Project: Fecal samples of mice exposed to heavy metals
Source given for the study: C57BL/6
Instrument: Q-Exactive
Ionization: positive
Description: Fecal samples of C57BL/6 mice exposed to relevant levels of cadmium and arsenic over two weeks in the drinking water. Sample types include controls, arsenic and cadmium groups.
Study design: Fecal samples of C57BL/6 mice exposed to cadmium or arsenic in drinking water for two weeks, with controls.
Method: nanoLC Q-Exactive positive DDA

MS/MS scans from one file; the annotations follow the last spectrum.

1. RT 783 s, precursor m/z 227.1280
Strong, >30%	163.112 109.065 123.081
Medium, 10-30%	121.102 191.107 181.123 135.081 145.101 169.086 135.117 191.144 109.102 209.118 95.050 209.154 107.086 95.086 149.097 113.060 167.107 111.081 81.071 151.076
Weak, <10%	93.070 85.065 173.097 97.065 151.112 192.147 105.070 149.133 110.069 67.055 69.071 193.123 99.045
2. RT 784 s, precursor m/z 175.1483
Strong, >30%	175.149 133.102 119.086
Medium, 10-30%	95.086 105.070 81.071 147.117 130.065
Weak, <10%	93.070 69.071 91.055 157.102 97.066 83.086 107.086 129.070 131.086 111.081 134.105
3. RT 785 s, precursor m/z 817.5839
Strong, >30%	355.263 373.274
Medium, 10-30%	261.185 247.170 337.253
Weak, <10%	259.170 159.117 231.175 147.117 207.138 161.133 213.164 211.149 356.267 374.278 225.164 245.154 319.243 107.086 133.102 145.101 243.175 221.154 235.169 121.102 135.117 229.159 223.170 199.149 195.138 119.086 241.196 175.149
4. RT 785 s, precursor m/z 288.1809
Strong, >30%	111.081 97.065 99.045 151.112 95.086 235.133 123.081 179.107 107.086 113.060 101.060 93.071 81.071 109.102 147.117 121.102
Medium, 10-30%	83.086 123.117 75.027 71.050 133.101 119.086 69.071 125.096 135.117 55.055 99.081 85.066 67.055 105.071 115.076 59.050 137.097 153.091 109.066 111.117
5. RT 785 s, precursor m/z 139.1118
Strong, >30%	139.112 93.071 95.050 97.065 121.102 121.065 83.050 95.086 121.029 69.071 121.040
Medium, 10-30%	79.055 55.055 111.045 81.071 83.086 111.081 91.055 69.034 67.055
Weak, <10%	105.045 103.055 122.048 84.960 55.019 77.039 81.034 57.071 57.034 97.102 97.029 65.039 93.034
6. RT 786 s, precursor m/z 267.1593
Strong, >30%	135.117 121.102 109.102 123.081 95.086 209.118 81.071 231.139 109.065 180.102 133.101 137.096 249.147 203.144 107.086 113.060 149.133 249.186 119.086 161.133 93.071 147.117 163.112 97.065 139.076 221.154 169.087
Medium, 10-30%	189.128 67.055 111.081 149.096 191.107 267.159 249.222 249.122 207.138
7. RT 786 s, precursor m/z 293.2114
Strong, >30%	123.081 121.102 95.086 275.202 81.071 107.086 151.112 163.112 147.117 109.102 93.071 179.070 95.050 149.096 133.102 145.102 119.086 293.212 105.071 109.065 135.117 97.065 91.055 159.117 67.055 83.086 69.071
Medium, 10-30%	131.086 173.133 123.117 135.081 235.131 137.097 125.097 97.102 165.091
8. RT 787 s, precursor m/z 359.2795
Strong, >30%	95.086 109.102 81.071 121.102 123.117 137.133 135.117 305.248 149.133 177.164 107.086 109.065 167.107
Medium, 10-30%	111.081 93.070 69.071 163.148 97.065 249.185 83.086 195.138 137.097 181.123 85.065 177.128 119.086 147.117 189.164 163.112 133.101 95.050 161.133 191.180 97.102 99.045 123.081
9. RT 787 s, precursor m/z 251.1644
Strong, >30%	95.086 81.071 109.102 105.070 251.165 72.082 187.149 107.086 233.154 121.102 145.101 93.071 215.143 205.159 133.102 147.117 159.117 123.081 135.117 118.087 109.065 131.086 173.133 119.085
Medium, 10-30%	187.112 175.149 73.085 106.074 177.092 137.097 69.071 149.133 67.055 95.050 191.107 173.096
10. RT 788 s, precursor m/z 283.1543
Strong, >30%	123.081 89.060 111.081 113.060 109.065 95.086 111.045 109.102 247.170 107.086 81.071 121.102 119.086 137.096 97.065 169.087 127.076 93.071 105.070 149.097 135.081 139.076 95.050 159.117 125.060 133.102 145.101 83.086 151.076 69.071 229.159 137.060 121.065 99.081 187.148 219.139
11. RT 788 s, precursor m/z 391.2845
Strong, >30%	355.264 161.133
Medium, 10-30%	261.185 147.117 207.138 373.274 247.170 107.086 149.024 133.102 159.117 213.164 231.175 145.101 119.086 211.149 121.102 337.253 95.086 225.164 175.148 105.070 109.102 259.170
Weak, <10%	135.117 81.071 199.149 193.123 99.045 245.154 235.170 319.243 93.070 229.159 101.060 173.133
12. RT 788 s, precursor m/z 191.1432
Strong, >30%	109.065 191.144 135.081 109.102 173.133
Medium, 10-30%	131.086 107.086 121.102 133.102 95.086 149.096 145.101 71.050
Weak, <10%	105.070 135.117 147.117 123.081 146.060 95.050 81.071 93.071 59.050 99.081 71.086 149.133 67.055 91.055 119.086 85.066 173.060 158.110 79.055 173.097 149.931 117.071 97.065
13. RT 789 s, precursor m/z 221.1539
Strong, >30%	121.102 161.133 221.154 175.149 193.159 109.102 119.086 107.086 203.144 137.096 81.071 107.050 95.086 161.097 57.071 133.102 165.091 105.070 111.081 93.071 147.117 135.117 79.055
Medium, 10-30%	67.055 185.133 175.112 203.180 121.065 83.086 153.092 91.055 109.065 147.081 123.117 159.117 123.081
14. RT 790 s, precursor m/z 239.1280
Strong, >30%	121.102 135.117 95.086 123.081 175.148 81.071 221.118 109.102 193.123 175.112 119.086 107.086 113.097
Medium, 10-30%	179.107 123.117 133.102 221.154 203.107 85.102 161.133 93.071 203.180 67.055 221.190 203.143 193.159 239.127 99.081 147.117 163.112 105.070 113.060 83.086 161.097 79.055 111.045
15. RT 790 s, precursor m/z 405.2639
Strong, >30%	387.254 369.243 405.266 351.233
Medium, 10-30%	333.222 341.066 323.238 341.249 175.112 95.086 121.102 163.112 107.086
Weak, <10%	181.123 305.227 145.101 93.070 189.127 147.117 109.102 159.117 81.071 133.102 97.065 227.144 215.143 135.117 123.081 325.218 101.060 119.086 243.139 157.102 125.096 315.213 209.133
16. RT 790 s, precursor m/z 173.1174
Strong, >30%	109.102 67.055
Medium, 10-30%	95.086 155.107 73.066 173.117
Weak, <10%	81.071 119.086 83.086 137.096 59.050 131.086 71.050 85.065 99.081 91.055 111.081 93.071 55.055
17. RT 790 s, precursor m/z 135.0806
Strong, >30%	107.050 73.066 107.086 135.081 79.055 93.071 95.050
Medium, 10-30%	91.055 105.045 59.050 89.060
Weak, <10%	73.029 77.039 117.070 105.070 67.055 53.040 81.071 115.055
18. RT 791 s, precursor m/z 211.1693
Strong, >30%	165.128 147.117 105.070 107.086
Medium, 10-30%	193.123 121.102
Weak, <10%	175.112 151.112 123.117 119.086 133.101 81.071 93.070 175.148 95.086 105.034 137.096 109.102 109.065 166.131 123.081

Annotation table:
1 (227.1280): Ion C12H19O4+, likely [M+H]+ of C12H18O4; structure open.
Peak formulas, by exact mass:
209.118 C12H17O3+ (loss of H2O)
191.107 C12H15O2+ (loss of 2 H2O)
181.123 C11H17O2+ (loss of CH2O2)
173.097 C12H13O+ (loss of 3 H2O)
169.086 C9H13O3+ (loss of C3H6O)
167.107 C10H15O2+ (loss of C2H4O2)
163.112 C11H15O+ (loss of CH2O2 + H2O)
151.112 C10H15O+ (loss of C2H4O3)
151.076 C9H11O2+ (loss of C3H8O2)
149.133 C11H17+ (loss of CH2O4)
149.097 C10H13O+ (loss of C2H6O3)
145.101 C11H13+ (loss of CH6O4)
135.117 C10H15+ (loss of C2H4O4)
135.081 C9H11O+ (loss of C3H8O3)
123.081 C8H11O+
121.102 C9H13+
113.060 C6H9O2+
111.081 C7H11O+
109.102 C8H13+
109.065 C7H9O+
107.086 C8H11+
105.070 C8H9+
99.045 C5H7O2+
97.065 C6H9O+
95.086 C7H11+
95.050 C6H7O+
93.070 C7H9+
85.065 C5H9O+
81.071 C6H9+
69.071 C5H9+
67.055 C5H7+
2 (175.1483): The ion is C13H19+.
Peak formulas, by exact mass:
175.149 precursor
147.117 C11H15+ (loss of C2H4)
133.102 C10H13+ (loss of C3H6)
131.086 C10H11+ (loss of C3H8)
119.086 C9H11+ (loss of C4H8)
107.086 C8H11+ (loss of C5H8)
105.070 C8H9+ (loss of C5H10)
95.086 C7H11+ (loss of C6H8)
93.070 C7H9+ (loss of C6H10)
91.055 C7H7+ (loss of C6H12)
83.086 C6H11+ (loss of C7H8)
81.071 C6H9+ (loss of C7H10)
69.071 C5H9+
3 (817.5839): The ion is C48H81O10+. Class: Steroids and steroid derivatives.
Structure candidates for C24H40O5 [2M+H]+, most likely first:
cholic acid, CC(CCC(=O)O)C1CCC2C3C(O)CC4CC(O)CCC4(C)C3CC(O)C12C (30%)
something else (70%)
Peak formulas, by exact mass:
373.274 C24H37O3+
355.263 C24H35O2+
337.253 C24H33O+
319.243 C24H31+
261.185 C17H25O2+
259.170 C17H23O2+
247.170 C16H23O2+
245.154 C16H21O2+
243.175 C17H23O+
231.175 C16H23O+
225.164 C17H21+
213.164 C16H21+
211.149 C16H19+
207.138 C13H19O2+
161.133 C12H17+
159.117 C12H15+
147.117 C11H15+
145.101 C11H13+
133.102 C10H13+
107.086 C8H11+
4 (288.1809): The ion is C14H26NO5+.
Peak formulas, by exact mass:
235.133 C14H19O3+ (loss of 2 H2O + NH3)
179.107 C11H15O2+
153.091 C9H13O2+
151.112 C10H15O+
147.117 C11H15+
137.097 C9H13O+
135.117 C10H15+
133.101 C10H13+
125.096 C8H13O+
123.117 C9H15+
123.081 C8H11O+
121.102 C9H13+
119.086 C9H11+
115.076 C6H11O2+
113.060 C6H9O2+
111.117 C8H15+
111.081 C7H11O+
109.102 C8H13+
109.066 C7H9O+
107.086 C8H11+
105.071 C8H9+
101.060 C5H9O2+
99.081 C6H11O+
99.045 C5H7O2+
97.065 C6H9O+
95.086 C7H11+
93.071 C7H9+
85.066 C5H9O+
83.086 C6H11+
81.071 C6H9+
71.050 C4H7O+
69.071 C5H9+
67.055 C5H7+
59.050 C3H7O+
55.055 C4H7+
5 (139.1118): The ion is C9H15O+.
Peak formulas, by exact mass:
139.112 precursor
121.102 C9H13+ (loss of H2O)
111.081 C7H11O+ (loss of C2H4)
97.102 C7H13+ (loss of C2H2O)
97.065 C6H9O+ (loss of C3H6)
95.086 C7H11+ (loss of C2H4O)
95.050 C6H7O+ (loss of C3H8)
93.071 C7H9+ (loss of C2H6O)
91.055 C7H7+ (loss of C2H8O)
83.086 C6H11+ (loss of C3H4O)
83.050 C5H7O+ (loss of C4H8)
81.071 C6H9+ (loss of C3H6O)
81.034 C5H5O+ (loss of C4H10)
79.055 C6H7+ (loss of C3H8O)
77.039 C6H5+ (loss of C3H10O)
69.071 C5H9+ (loss of C4H6O)
69.034 C4H5O+ (loss of C5H10)
67.055 C5H7+ (loss of C4H8O)
57.071 C4H9+ (loss of C5H6O)
57.034 C3H5O+ (loss of C6H10)
55.055 C4H7+ (loss of C5H8O)
55.019 C3H3O+ (loss of C6H12)
6 (267.1593): The ion is C15H23O4+.
Structure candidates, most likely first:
Dihydroartemisinin, CC1CCC2C(C)C(O)OC3OC4(C)CCC1C32OO4 as [M+H-H2O]+ (17%)
CC1=COC2OC3(C)CCC4C(C)CCC1C24OO3 as [M+H]+ (5%)
Deoxyartemisinin, CC1CCC2C(C)C(=O)OC3OC4(C)CCC1C32O4 as [M+H]+ (5%)
something else (73%)
Peak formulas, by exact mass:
267.159 precursor
231.139 C15H19O2+ (loss of 2 H2O)
221.154 C14H21O2+ (loss of CH2O2)
209.118 C12H17O3+ (loss of C3H6O)
207.138 C13H19O2+ (loss of C2H4O2)
203.144 C14H19O+ (loss of CH2O2 + H2O)
191.107 C12H15O2+ (loss of C3H8O2)
189.128 C13H17O+ (loss of C2H6O3)
169.087 C9H13O3+ (loss of C6H10O)
163.112 C11H15O+
161.133 C12H17+
149.133 C11H17+
149.096 C10H13O+
147.117 C11H15+
139.076 C8H11O2+
137.096 C9H13O+
135.117 C10H15+
133.101 C10H13+
123.081 C8H11O+
121.102 C9H13+
119.086 C9H11+
113.060 C6H9O2+
111.081 C7H11O+
109.102 C8H13+
109.065 C7H9O+
107.086 C8H11+
97.065 C6H9O+
95.086 C7H11+
93.071 C7H9+
81.071 C6H9+
67.055 C5H7+
7 (293.2114): The ion is C18H29O3+. Class: Fatty Acyls. May be an in-source fragment.
Peak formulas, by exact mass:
293.212 precursor
275.202 C18H27O2+ (loss of H2O)
173.133 C13H17+
165.091 C10H13O2+
163.112 C11H15O+
159.117 C12H15+
151.112 C10H15O+
149.096 C10H13O+
147.117 C11H15+
145.102 C11H13+
137.097 C9H13O+
135.117 C10H15+
135.081 C9H11O+
133.102 C10H13+
131.086 C10H11+
125.097 C8H13O+
123.117 C9H15+
123.081 C8H11O+
121.102 C9H13+
119.086 C9H11+
109.102 C8H13+
109.065 C7H9O+
107.086 C8H11+
105.071 C8H9+
97.102 C7H13+
97.065 C6H9O+
95.086 C7H11+
95.050 C6H7O+
93.071 C7H9+
91.055 C7H7+
83.086 C6H11+
81.071 C6H9+
69.071 C5H9+
67.055 C5H7+
8 (359.2795): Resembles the [M+H]+ spectrum of 11-deoxy Prostaglandin F1-beta (CCCCCC(O)C=CC1CCC(O)C1CCCCCCC(=O)O, m/z 341.2686); the precursor differs by +H2O. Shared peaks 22, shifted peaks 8. Ion formula C20H39O5+. Treat the relationship as a lead only.
Peak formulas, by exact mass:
305.248 C20H33O2+ (loss of 3 H2O)
195.138 C12H19O2+
191.180 C14H23+
177.164 C13H21+
177.128 C12H17O+
163.148 C12H19+
161.133 C12H17+
149.133 C11H17+
147.117 C11H15+
137.133 C10H17+
137.097 C9H13O+
135.117 C10H15+
133.101 C10H13+
123.117 C9H15+
123.081 C8H11O+
121.102 C9H13+
119.086 C9H11+
111.081 C7H11O+
109.102 C8H13+
109.065 C7H9O+
107.086 C8H11+
97.102 C7H13+
97.065 C6H9O+
95.086 C7H11+
93.070 C7H9+
85.065 C5H9O+
83.086 C6H11+
81.071 C6H9+
69.071 C5H9+
9 (251.1644): Ion C15H23O3+, likely [M+H]+ of C15H22O3; structure open.
Peak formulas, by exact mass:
251.165 precursor
233.154 C15H21O2+ (loss of H2O)
215.143 C15H19O+ (loss of 2 H2O)
205.159 C14H21O+ (loss of CH2O2)
191.107 C12H15O2+ (loss of C3H8O)
187.149 C14H19+ (loss of CH2O2 + H2O)
187.112 C13H15O+ (loss of C2H8O2)
177.092 C11H13O2+ (loss of C4H10O)
175.149 C13H19+ (loss of C2H4O3)
173.133 C13H17+ (loss of C2H6O3)
173.096 C12H13O+ (loss of C3H10O2)
159.117 C12H15+ (loss of C3H8O3)
149.133 C11H17+
147.117 C11H15+
145.101 C11H13+
137.097 C9H13O+
135.117 C10H15+
133.102 C10H13+
131.086 C10H11+
123.081 C8H11O+
121.102 C9H13+
109.102 C8H13+
109.065 C7H9O+
107.086 C8H11+
105.070 C8H9+
95.086 C7H11+
95.050 C6H7O+
93.071 C7H9+
81.071 C6H9+
69.071 C5H9+
67.055 C5H7+
10 (283.1543): The ion is C15H23O5+.
Peak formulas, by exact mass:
219.139 C14H19O2+ (loss of CH2O2 + H2O)
187.148 C14H19+ (loss of CH4O5)
169.087 C9H13O3+
159.117 C12H15+
151.076 C9H11O2+
149.097 C10H13O+
145.101 C11H13+
139.076 C8H11O2+
137.096 C9H13O+
137.060 C8H9O2+
135.081 C9H11O+
133.102 C10H13+
127.076 C7H11O2+
125.060 C7H9O2+
123.081 C8H11O+
121.102 C9H13+
121.065 C8H9O+
119.086 C9H11+
113.060 C6H9O2+
111.081 C7H11O+
111.045 C6H7O2+
109.102 C8H13+
109.065 C7H9O+
107.086 C8H11+
105.070 C8H9+
99.081 C6H11O+
97.065 C6H9O+
95.086 C7H11+
95.050 C6H7O+
93.071 C7H9+
89.060 C4H9O2+
83.086 C6H11+
81.071 C6H9+
69.071 C5H9+
11 (391.2845): C24H40O5, seen as [M+H-H2O]+. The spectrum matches cholic acid, CC(CCC(=O)O)C1CCC2C3C(O)CC4CC(O)CCC4(C)C3CC(O)C12C (MSI level 2). (Lipids and lipid-like molecules > Steroids and steroid derivatives).
Peak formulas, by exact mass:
373.274 C24H37O3+ (loss of H2O)
355.264 C24H35O2+ (loss of 2 H2O)
337.253 C24H33O+ (loss of 3 H2O)
319.243 C24H31+ (loss of H8O4)
261.185 C17H25O2+
259.170 C17H23O2+
247.170 C16H23O2+
245.154 C16H21O2+
235.170 C15H23O2+
231.175 C16H23O+
229.159 C16H21O+
213.164 C16H21+
211.149 C16H19+
207.138 C13H19O2+
199.149 C15H19+
193.123 C12H17O2+
175.148 C13H19+
173.133 C13H17+
161.133 C12H17+
159.117 C12H15+
147.117 C11H15+
145.101 C11H13+
135.117 C10H15+
133.102 C10H13+
121.102 C9H13+
119.086 C9H11+
109.102 C8H13+
107.086 C8H11+
105.070 C8H9+
12 (191.1432): The ion is C13H19O+.
Peak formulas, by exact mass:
191.144 precursor
173.133 C13H17+ (loss of H2O)
149.133 C11H17+ (loss of C2H2O)
149.096 C10H13O+ (loss of C3H6)
147.117 C11H15+ (loss of C2H4O)
145.101 C11H13+ (loss of C2H6O)
135.117 C10H15+ (loss of C3H4O)
135.081 C9H11O+ (loss of C4H8)
133.102 C10H13+ (loss of C3H6O)
131.086 C10H11+ (loss of C3H8O)
123.081 C8H11O+ (loss of C5H8)
121.102 C9H13+ (loss of C4H6O)
119.086 C9H11+ (loss of C4H8O)
109.102 C8H13+ (loss of C5H6O)
109.065 C7H9O+ (loss of C6H10)
107.086 C8H11+ (loss of C5H8O)
105.070 C8H9+ (loss of C5H10O)
99.081 C6H11O+ (loss of C7H8)
95.086 C7H11+ (loss of C6H8O)
95.050 C6H7O+ (loss of C7H12)
93.071 C7H9+ (loss of C6H10O)
91.055 C7H7+
85.066 C5H9O+
81.071 C6H9+
71.086 C5H11+
71.050 C4H7O+
67.055 C5H7+
59.050 C3H7O+
13 (221.1539): The ion is C14H21O2+.
Peak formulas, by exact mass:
221.154 precursor
203.144 C14H19O+ (loss of H2O)
193.159 C13H21O+ (loss of CO)
185.133 C14H17+ (loss of 2 H2O)
175.149 C13H19+ (loss of CH2O2)
175.112 C12H15O+ (loss of C2H6O)
165.091 C10H13O2+ (loss of C4H8)
161.133 C12H17+ (loss of C2H4O2)
161.097 C11H13O+ (loss of C3H8O)
159.117 C12H15+ (loss of C2H6O2)
153.092 C9H13O2+ (loss of C5H8)
147.117 C11H15+ (loss of C3H6O2)
147.081 C10H11O+ (loss of C4H10O)
137.096 C9H13O+ (loss of C5H8O)
135.117 C10H15+ (loss of C4H6O2)
133.102 C10H13+ (loss of C4H8O2)
123.117 C9H15+ (loss of C5H6O2)
123.081 C8H11O+ (loss of C6H10O)
121.102 C9H13+
121.065 C8H9O+
119.086 C9H11+
111.081 C7H11O+
109.102 C8H13+
109.065 C7H9O+
107.086 C8H11+
107.050 C7H7O+
105.070 C8H9+
95.086 C7H11+
93.071 C7H9+
91.055 C7H7+
83.086 C6H11+
81.071 C6H9+
79.055 C6H7+
67.055 C5H7+
57.071 C4H9+
14 (239.1280): The ion is C13H19O4+.
Peak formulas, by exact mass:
239.127 precursor
221.118 C13H17O3+ (loss of H2O)
203.107 C13H15O2+ (loss of 2 H2O)
193.123 C12H17O2+ (loss of CH2O2)
179.107 C11H15O2+ (loss of C2H4O2)
175.112 C12H15O+ (loss of CH2O2 + H2O)
163.112 C11H15O+ (loss of C2H4O3)
161.133 C12H17+ (loss of CH2O4)
161.097 C11H13O+ (loss of C2H6O3)
147.117 C11H15+ (loss of C2H4O4)
135.117 C10H15+
133.102 C10H13+
123.117 C9H15+
123.081 C8H11O+
121.102 C9H13+
119.086 C9H11+
113.097 C7H13O+
113.060 C6H9O2+
111.045 C6H7O2+
109.102 C8H13+
107.086 C8H11+
105.070 C8H9+
99.081 C6H11O+
95.086 C7H11+
93.071 C7H9+
85.102 C6H13+
83.086 C6H11+
81.071 C6H9+
79.055 C6H7+
67.055 C5H7+
15 (405.2639): Ion C24H37O5+, likely [M+H]+ of C24H36O5; structure open. Class: Steroids and steroid derivatives.
Structure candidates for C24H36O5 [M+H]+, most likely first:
12alpha-hydroxy-3,7-diketocholanic acid, CC(CCC(=O)O)C1CCC2C3C(=O)CC4CC(=O)CCC4(C)C3CC(O)C12C (15%)
3alpha,12alpha-Dihydroxy-6-oxo-5beta-chol-7-en-24-oic Acid, CC(CCC(=O)O)C1CCC2C3=CC(=O)C4CC(O)CCC4(C)C3CC(O)C21C (9%)
6,7-diketolithocholic acid, CC(CCC(=O)O)C1CCC2C3C(=O)C(=O)C4CC(O)CCC4(C)C3CCC12C (4%)
3alpha-Hydroxy-1,7-dioxo-5beta-cholan-24-oic Acid, CC(CCC(=O)O)C1CCC2C3C(=O)CC4CC(O)CC(=O)C4(C)C3CCC12C (4%)
2beta,3beta-Dihydroxy-6-oxo-5alpha-chol-7-en-24-oic acid, CC(CCC(=O)O)C1CCC2C3=CC(=O)C4CC(O)C(O)CC4(C)C3CCC21C (3%)
something else (65%)
Peak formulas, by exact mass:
405.266 precursor
387.254 C24H35O4+ (loss of H2O)
369.243 C24H33O3+ (loss of 2 H2O)
351.233 C24H31O2+ (loss of 3 H2O)
341.249 C23H33O2+ (loss of CH2O2 + H2O)
333.222 C24H29O+ (loss of H8O4)
325.218 C22H29O2+ (loss of C2H8O3)
323.238 C23H31O+ (loss of CH6O4)
315.213 C24H27+ (loss of H10O5)
305.227 C23H29+
243.139 C16H19O2+
227.144 C16H19O+
215.143 C15H19O+
209.133 C16H17+
189.127 C13H17O+
181.123 C11H17O2+
175.112 C12H15O+
163.112 C11H15O+
159.117 C12H15+
157.102 C12H13+
147.117 C11H15+
145.101 C11H13+
135.117 C10H15+
133.102 C10H13+
125.096 C8H13O+
123.081 C8H11O+
121.102 C9H13+
119.086 C9H11+
109.102 C8H13+
107.086 C8H11+
101.060 C5H9O2+
97.065 C6H9O+
95.086 C7H11+
93.070 C7H9+
81.071 C6H9+
16 (173.1174): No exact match. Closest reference: FA 9:2 ([M+H]+ 155.1067), shifted by +18.0106 (+H2O). 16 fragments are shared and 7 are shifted. That gives C9H17O3+. Suggests water added: a hydrated form, or a less dehydrated ion of the same compound. The scaffold is a hypothesis.
Peak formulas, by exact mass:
173.117 precursor
155.107 C9H15O2+ (loss of H2O)
137.096 C9H13O+ (loss of 2 H2O)
119.086 C9H11+ (loss of 3 H2O)
111.081 C7H11O+ (loss of C2H6O2)
109.102 C8H13+ (loss of CH2O2 + H2O)
99.081 C6H11O+ (loss of C3H6O2)
95.086 C7H11+ (loss of C2H6O3)
93.071 C7H9+ (loss of C2H8O3)
91.055 C7H7+ (loss of C2H10O3)
85.065 C5H9O+ (loss of C4H8O2)
83.086 C6H11+ (loss of C3H6O3)
81.071 C6H9+ (loss of C3H8O3)
73.066 C4H9O+
71.050 C4H7O+
67.055 C5H7+
59.050 C3H7O+
55.055 C4H7+
17 (135.0806): The ion is C9H11O+.
Peak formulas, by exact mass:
135.081 precursor
117.070 C9H9+ (loss of H2O)
107.086 C8H11+ (loss of CO)
107.050 C7H7O+ (loss of C2H4)
105.070 C8H9+ (loss of CH2O)
95.050 C6H7O+ (loss of C3H4)
93.071 C7H9+ (loss of C2H2O)
91.055 C7H7+ (loss of C2H4O)
81.071 C6H9+ (loss of C3H2O)
79.055 C6H7+ (loss of C3H4O)
77.039 C6H5+ (loss of C3H6O)
67.055 C5H7+ (loss of C4H4O)
59.050 C3H7O+ (loss of C6H4)
53.040 C4H5+ (loss of C5H6O)
18 (211.1693): Ion C13H23O2+, likely [M+H]+ of C13H22O2; structure open.
Peak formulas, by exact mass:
175.148 C13H19+ (loss of 2 H2O)
165.128 C11H17O+ (loss of C2H6O)
151.112 C10H15O+ (loss of C3H8O)
147.117 C11H15+ (loss of C2H8O2)
137.096 C9H13O+ (loss of C4H10O)
133.101 C10H13+ (loss of C3H10O2)
123.117 C9H15+ (loss of C4H8O2)
121.102 C9H13+ (loss of C4H10O2)
109.102 C8H13+
107.086 C8H11+
105.070 C8H9+
95.086 C7H11+
93.070 C7H9+
81.071 C6H9+
